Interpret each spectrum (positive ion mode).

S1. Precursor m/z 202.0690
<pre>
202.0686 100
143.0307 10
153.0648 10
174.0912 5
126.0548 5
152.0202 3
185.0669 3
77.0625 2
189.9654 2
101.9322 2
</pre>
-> No annotation. Elutes at 0.6 min.

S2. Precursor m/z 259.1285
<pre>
259.1281 100 C11H19N2O5+ (precursor)
244.1048 10 C10H16N2O5+•
223.1071 1 C11H15N2O3+ (2 H2O lost)
214.1070 1 C10H16NO4+ (CH3NO lost)
213.0862 1 C9H13N2O4+ (C2H6O lost)
241.1167 1 C11H17N2O4+ (H2O lost)
184.0837 1
</pre>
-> The ion is C11H19N2O5+. Likely class: Carboxylic acids and derivatives. Confidence 0.99. Elutes at 0.6 min.

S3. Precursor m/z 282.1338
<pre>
282.1321 100 C14H20NO5+ (precursor)
236.1274 23 C13H18NO3+ (CH2O2 lost)
224.0912 11 C11H14NO4+ (C3H6O lost)
151.0750 5 C9H11O2+
191.1059 4 C12H15O2+ (C2H5NO3 lost)
240.1216 4 C12H18NO4+ (C2H2O lost)
178.0859 4 C10H12NO2+
149.0956 4 C10H13O+
194.1169 3 C11H16NO2+ (C3H4O3 lost)
264.1197 2
222.1113 2 C12H16NO3+ (C2H4O2 lost)
264.0841 2
218.1179 2
264.1447 2
209.1166 1 C12H17O3+ (C2H3NO2 lost)
74.0235 1 C2H4NO2+
176.1065 1 C11H14NO+
</pre>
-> Ion C14H20NO5+, likely [M+H]+ of C14H19NO5; structure open. Likely class: Carboxylic acids and derivatives. Confidence 0.93. Elutes at 0.7 min.
Chance of each structure for C14H19NO5 [M+H]+: CC(=O)C=CC=C(C)C1CNC(C(=O)O)C1CC(=O)O (in silico) (0.22); not listed (0.78)

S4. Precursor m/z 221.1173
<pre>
221.1166 100 C13H17O3+ (precursor)
179.1063 24 C11H15O2+ (C2H2O lost)
165.0541 22 C9H9O3+ (C4H8 lost)
203.1054 13 C13H15O2+ (H2O lost)
161.0957 12 C11H13O+ (C2H4O2 lost)
175.1109 11 C12H15O+ (CH2O2 lost)
159.0648 7
193.1204 7
161.0590 7 C10H9O2+ (C3H8O lost)
147.0800 6 C10H11O+ (C3H6O2 lost)
203.0700 6
193.0850 6 C11H13O3+ (C2H4 lost)
175.0746 6 C11H11O2+ (C2H6O lost)
137.0590 5 C8H9O2+ (C5H8O lost)
99.0433 5 C5H7O2+
203.1413 4
175.0862 4
179.0815 4
</pre>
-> The ion is C13H17O3+. Confidence 1.00. Elutes at 0.8 min.

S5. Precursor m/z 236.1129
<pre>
116.0701 100 C5H10NO2+
84.0439 23 C4H6NO+
236.1094 19 C9H18NO6+ (precursor)
218.1015 14 C9H16NO5+ (H2O lost)
103.0385 14 C4H7O3+
204.0860 13 C8H14NO5+ (CH4O lost)
144.0650 7 C6H10NO3+ (C3H8O3 lost)
186.0754 6 C8H12NO4+ (CH6O2 lost)
162.0756 6 C6H12NO4+ (C3H6O2 lost)
218.0812 6
130.0491 5 C5H8NO3+
</pre>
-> Ion C9H18NO6+, likely [M+H]+ of C9H17NO6; structure open. Likely class: Carboxylic acids and derivatives. Confidence 0.98. Elutes at 0.8 min.
Chance of each structure for C9H17NO6 [M+H]+: COC(=O)CCC(N)C(=O)OCC(O)CO (in silico) (0.14); not listed (0.86)

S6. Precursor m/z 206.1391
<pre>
86.0960 100 C5H12N+
206.1369 14 C9H20NO4+ (precursor)
103.0386 8 C4H7O3+
188.1276 5 C9H18NO3+ (H2O lost)
</pre>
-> The ion is C9H20NO4+. Likely class: Carboxylic acids and derivatives. Confidence 1.00. Elutes at 1.0 min.

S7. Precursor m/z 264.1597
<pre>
264.1587 100 C15H22NO3+ (precursor)
144.0652 22 C6H10NO3+
190.0708 5
246.1117 1
</pre>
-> The ion is C15H22NO3+. Confidence 0.94. Elutes at 1.1 min.

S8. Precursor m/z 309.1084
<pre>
309.1084 100 C14H17N2O6+ (precursor)
291.0971 23 C14H15N2O5+ (H2O lost)
273.0867 6 C14H13N2O4+ (2 H2O lost)
291.1331 3
263.1025 3 C13H15N2O4+ (CH2O2 lost)
292.0819 2
124.1120 1 C8H14N+
264.0859 1 C13H14NO5+ (CH3NO lost)
249.0882 1
265.1191 1
291.0641 1
</pre>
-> The ion is C14H17N2O6+. Confidence 1.00. Elutes at 1.1 min.
Chance of each structure: Indicaxanthin, O=C([O-])C1=CC(=CC=[N+]2CCCC2C(=O)O)CC(C(=O)O)N1 as [M+H]+ (0.21); O=C(O)C1=NC(C(=O)O)CC(C=CNC(CCCO)C(=O)O)=C1 as [M+H-H2O]+ (0.04); not listed (0.75)

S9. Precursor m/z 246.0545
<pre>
246.0541 100 C8H12N3O4S+ (precursor)
200.0484 34 C7H10N3O2S+ (CH2O2 lost)
138.1022 12 C7H12N3+
111.0549 4 C5H7N2O+
95.0599 4 C5H7N2+
218.0594 3 C7H12N3O3S+ (CO lost)
152.0810 2 C7H10N3O+ (CH2O3S lost)
</pre>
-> Ion C8H12N3O4S+; neutral C8H11N3O4S, RDBE 5; structure open. Elutes at 1.2 min.

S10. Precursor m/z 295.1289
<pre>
295.1282 100 C14H19N2O5+ (precursor)
277.1173 19 C14H17N2O4+ (H2O lost)
277.0840 7
120.0804 7 C8H10N+
127.0385 5 C6H7O3+
249.1217 3 C13H17N2O3+ (CH2O2 lost)
278.1006 2 C14H16NO5+ (NH3 lost)
249.0899 2
217.0705 2
233.1277 2 C13H17N2O2+ (CH2O3 lost)
251.1023 2 C12H15N2O4+ (C2H4O lost)
267.0987 2
123.0783 2
250.1062 2 C13H16NO4+ (CH3NO lost)
251.1382 2 C13H19N2O3+ (CO2 lost)
233.0923 1 C12H13N2O3+ (C2H6O2 lost)
263.1017 1 C13H15N2O4+ (CH4O lost)
221.0920 1 C11H13N2O3+ (C3H6O2 lost)
</pre>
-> The ion is C14H19N2O5+. Confidence 0.95. Elutes at 1.4 min.

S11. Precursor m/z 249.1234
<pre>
249.1231 100 C13H17N2O3+ (precursor)
187.1225 17 C12H15N2+ (CH2O3 lost)
231.1130 9 C13H15N2O2+ (H2O lost)
122.0722 3 C8H10O+•
202.0860 3 C12H12NO2+ (CH5NO lost)
231.0761 2
158.0961 1 C11H12N+ (C2H5NO3 lost)
230.9462 1
72.0806 1 C4H10N+
232.0966 1 C13H14NO3+ (NH3 lost)
175.0751 1 C11H11O2+ (C2H6N2O lost)
231.0402 1
205.1338 1 C12H17N2O+ (CO2 lost)
221.0563 1
144.0800 1 C10H10N+
189.0906 1 C12H13O2+ (CH4N2O lost)
203.1060 1
147.0792 1 C10H11O+
</pre>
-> The ion is C13H17N2O3+. Confidence 1.00. Elutes at 1.4 min.

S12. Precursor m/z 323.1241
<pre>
323.1240 100 C15H19N2O6+ (precursor)
305.1129 20 C15H17N2O5+ (H2O lost)
261.1484 5
277.1180 5 C14H17N2O4+ (CH2O2 lost)
305.0768 4
261.1232 3 C14H17N2O3+ (CH2O3 lost)
305.1484 3
279.1321 3 C14H19N2O4+ (CO2 lost)
306.0957 3 C15H16NO6+ (NH3 lost)
291.0976 2 C14H15N2O5+ (CH4O lost)
263.1038 2
287.1014 2 C15H15N2O4+ (2 H2O lost)
278.1006 2 C14H16NO5+ (CH3NO lost)
259.1088 2
277.0824 2
295.1305 2
264.0869 1
243.1381 1
</pre>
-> The ion is C15H19N2O6+. Confidence 0.99. Elutes at 1.4 min.

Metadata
Source given for the study: environmental samples
Instrument: LTQ Orbitrap Elite
Study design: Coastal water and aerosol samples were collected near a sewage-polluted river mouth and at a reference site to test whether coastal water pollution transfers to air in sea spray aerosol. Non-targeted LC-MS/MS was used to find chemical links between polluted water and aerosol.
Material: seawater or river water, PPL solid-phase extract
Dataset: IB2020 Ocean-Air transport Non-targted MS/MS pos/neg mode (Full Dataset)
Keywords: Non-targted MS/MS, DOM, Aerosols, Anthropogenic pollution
